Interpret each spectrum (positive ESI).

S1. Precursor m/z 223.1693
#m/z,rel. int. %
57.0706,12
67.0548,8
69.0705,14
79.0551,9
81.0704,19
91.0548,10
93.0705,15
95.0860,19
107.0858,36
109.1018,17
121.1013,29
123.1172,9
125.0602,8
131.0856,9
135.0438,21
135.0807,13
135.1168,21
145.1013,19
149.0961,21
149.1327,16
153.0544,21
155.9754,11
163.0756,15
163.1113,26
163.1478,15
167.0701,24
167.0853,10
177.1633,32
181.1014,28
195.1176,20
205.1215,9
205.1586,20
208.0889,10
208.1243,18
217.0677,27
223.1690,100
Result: Fragment formulas: 177.1633 C13H21+, 107.0858 C8H11+. The ion is C14H23O2+. Retention time: 9.7 min.

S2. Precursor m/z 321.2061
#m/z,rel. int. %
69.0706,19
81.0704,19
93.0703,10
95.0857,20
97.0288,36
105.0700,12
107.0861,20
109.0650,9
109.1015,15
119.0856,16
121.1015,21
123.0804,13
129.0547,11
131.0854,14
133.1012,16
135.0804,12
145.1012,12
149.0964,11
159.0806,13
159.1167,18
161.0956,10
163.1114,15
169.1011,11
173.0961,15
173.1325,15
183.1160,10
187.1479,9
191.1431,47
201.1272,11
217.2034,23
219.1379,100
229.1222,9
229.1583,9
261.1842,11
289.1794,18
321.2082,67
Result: The ion is C19H29O4+. Retention time: 9.7 min.

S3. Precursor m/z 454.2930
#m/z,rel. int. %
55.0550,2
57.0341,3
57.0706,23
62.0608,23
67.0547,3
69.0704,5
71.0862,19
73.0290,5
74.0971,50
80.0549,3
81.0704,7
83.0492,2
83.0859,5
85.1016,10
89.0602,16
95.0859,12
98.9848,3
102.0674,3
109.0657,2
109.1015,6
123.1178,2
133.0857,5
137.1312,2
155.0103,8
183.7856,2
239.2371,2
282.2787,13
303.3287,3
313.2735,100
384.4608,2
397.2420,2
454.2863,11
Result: Main product ions: 74.0971 C4H12N+, 71.0862 C5H11+, 62.0608 C2H8NO+, 57.0706 C4H9+. LPE 16:0, C21H44NO7P, [M+H]+; lysophosphatidylethanolamine by its class-specific fragments. Retention time: 9.7 min.

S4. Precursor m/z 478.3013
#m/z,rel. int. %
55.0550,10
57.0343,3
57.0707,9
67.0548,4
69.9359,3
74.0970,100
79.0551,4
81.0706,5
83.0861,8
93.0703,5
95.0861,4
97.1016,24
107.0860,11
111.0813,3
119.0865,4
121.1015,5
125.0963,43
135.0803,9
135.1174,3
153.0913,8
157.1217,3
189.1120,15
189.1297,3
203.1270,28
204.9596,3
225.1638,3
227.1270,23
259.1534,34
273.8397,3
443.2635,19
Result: The ion is C23H44NO9+. Retention time: 9.7 min.

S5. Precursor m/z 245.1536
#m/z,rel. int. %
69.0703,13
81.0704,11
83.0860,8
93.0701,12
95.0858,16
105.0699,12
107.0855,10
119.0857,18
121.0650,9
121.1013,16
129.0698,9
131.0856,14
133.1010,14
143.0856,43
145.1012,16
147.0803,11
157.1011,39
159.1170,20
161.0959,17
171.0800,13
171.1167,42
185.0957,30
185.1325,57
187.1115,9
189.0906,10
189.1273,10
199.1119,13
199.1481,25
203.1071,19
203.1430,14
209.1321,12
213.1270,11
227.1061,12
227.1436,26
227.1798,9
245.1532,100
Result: The ion is C16H21O2+. Retention time: 9.8 min.

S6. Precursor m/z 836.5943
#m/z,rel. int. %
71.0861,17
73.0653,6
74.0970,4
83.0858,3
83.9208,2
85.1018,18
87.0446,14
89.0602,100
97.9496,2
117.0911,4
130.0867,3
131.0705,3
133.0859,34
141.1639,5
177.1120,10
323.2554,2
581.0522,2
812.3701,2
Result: Likely formula C40H82O16 ([M+NH4]+, ion C40H86NO16+). Likely class: Organooxygen compounds. Retention time: 9.8 min.
Structure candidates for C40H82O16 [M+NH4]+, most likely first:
  CCCCCCCCCCOCCOCCOCCOCCOCCOCCOCCOCCOCCOCCOCCOCCOCCOCCOCCO: 48%
  none of these: 52%

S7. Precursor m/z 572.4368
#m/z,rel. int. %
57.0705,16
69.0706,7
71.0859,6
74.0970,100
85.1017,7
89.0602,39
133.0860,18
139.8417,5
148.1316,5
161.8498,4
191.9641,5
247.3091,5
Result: The ion is C28H62NO10+. Likely class: Organooxygen compounds. Retention time: 9.8 min.

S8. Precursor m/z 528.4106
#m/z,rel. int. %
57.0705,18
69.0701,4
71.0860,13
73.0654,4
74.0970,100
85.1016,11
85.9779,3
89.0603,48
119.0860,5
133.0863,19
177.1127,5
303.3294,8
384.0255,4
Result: The ion is C26H58NO9+. Likely class: Organooxygen compounds. Retention time: 9.8 min.

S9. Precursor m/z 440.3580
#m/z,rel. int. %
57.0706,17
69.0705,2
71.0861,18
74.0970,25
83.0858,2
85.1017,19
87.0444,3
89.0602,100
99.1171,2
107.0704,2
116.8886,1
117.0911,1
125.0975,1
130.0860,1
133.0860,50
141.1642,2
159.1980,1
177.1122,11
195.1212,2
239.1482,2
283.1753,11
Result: The ion is C22H50NO7+. Likely class: Organooxygen compounds. Retention time: 9.8 min.

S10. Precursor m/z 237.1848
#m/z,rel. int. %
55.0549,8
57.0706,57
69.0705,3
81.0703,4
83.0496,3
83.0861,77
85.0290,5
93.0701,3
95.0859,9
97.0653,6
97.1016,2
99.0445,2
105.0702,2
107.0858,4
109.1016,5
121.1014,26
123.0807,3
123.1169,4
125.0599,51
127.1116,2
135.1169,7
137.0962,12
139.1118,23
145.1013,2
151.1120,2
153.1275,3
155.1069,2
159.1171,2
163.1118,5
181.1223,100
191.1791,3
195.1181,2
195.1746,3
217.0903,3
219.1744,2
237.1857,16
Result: Likely formula C15H24O2 ([M+H]+, ion C15H25O2+). Likely class: Prenol lipids. Retention time: 9.9 min.

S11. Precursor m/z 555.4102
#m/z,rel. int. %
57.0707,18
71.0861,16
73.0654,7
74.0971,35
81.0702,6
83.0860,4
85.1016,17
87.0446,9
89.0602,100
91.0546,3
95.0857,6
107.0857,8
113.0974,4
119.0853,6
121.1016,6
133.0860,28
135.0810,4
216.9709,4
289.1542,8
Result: The ion is C28H59O10+. Likely class: Organooxygen compounds. Retention time: 9.9 min.

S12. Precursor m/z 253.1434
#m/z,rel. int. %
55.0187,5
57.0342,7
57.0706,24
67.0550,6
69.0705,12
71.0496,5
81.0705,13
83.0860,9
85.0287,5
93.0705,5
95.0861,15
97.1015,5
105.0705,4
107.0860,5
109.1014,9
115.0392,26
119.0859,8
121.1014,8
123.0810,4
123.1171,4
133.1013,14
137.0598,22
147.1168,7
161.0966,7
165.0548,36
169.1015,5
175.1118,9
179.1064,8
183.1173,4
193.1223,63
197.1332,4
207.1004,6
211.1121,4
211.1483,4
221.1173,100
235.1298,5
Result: Fragment formulas: 221.1173 C13H17O3+, 193.1223 C12H17O2+, 165.0548 C9H9O3+, 137.0598 C8H9O2+, 115.0392 C5H7O3+, 57.0706 C4H9+. Likely formula C14H20O4 ([M+H]+, ion C14H21O4+). Retention time: 10.0 min.
Structure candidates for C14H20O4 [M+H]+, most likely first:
  COC(=O)CCC(=O)C1=C(C)C(=O)CCC1(C)C (in silico): 9%
  COC(=O)C1(C)CC2C(=O)CC1(C)C(=O)C2(C)C: 7%
  none of these: 84%

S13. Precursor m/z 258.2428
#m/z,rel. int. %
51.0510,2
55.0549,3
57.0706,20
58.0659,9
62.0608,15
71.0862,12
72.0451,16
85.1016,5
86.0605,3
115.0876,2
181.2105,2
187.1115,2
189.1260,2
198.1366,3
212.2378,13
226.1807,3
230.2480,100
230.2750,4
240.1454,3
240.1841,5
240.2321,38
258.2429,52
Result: Likely formula C15H31NO2 ([M+H]+, ion C15H32NO2+). Likely class: Carboxylic acids and derivatives. Retention time: 10.0 min.
Structure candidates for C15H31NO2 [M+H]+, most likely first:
  CCCCCCCCCCCCN(C=O)CCO (in silico): 20%
  none of these: 80%

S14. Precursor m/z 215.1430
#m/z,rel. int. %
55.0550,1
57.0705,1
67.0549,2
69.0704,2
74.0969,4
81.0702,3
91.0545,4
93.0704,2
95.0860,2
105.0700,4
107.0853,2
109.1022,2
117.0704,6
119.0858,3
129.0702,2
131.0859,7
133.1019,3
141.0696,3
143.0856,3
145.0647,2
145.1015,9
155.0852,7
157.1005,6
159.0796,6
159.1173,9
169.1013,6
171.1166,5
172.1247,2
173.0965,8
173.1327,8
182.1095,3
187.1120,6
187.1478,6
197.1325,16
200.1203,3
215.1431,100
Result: The ion is C15H19O+. Likely class: Prenol lipids. Retention time: 10.0 min.

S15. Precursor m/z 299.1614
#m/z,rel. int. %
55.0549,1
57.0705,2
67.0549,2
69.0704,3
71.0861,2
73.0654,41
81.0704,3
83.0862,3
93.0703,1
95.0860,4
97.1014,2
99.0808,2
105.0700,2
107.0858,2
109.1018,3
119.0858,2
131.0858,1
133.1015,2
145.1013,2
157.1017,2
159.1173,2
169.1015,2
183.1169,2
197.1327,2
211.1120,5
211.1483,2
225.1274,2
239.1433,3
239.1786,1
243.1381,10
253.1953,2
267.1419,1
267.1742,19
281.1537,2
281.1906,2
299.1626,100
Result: The ion is C17H24NaO3+. This ion alone may not settle the call. Retention time: 10.0 min.

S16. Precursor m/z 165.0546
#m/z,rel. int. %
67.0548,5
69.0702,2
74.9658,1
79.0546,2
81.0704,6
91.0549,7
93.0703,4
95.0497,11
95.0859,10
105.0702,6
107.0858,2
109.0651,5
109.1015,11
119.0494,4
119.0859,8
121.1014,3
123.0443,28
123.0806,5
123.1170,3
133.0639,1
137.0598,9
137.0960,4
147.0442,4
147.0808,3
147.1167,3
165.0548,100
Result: The ion is C9H9O3+. Retention time: 10.0 min.

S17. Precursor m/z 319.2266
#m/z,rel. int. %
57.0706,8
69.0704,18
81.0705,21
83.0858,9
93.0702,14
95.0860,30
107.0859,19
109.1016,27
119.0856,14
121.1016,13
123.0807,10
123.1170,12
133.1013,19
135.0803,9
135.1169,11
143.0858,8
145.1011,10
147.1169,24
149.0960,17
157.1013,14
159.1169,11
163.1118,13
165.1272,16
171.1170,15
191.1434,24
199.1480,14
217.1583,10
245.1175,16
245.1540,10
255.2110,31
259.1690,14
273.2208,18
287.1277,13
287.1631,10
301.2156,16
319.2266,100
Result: Fragments: 255.2110 C19H27+, 191.1434 C13H19O+, 109.1016 C8H13+, 95.0860 C7H11+. The ion is C20H31O3+. Retention time: 10.0 min.

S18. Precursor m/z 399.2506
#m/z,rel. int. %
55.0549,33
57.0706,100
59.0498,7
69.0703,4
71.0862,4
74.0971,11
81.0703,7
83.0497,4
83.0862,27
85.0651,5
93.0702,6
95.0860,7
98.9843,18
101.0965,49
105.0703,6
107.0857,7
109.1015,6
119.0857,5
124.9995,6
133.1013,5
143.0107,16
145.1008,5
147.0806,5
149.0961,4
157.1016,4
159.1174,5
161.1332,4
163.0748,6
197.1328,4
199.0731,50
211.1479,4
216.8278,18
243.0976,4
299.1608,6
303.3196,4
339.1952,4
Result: C18H39O7P, seen as [M+H]+; assigned to Tri(butoxyethyl)phosphate, CCCCOCCOP(=O)(OCCOCCCC)OCCOCCCC. Likely class: Organic phosphoric acids and derivatives. Retention time: 10.1 min.
Structure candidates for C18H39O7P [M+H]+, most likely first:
  Tri(butoxyethyl)phosphate, CCCCOCCOP(=O)(OCCOCCCC)OCCOCCCC: 92%
  none of these: 8%

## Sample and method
Source given for the study: environmental samples
MS platform: Q Exactive HF
Preparation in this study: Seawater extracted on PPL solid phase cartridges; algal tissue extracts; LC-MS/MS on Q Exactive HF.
Material: seawater dissolved organic matter
Water position: Benthos
Setting: kelp forest site 1
Extract: PPL solid phase extraction
Project: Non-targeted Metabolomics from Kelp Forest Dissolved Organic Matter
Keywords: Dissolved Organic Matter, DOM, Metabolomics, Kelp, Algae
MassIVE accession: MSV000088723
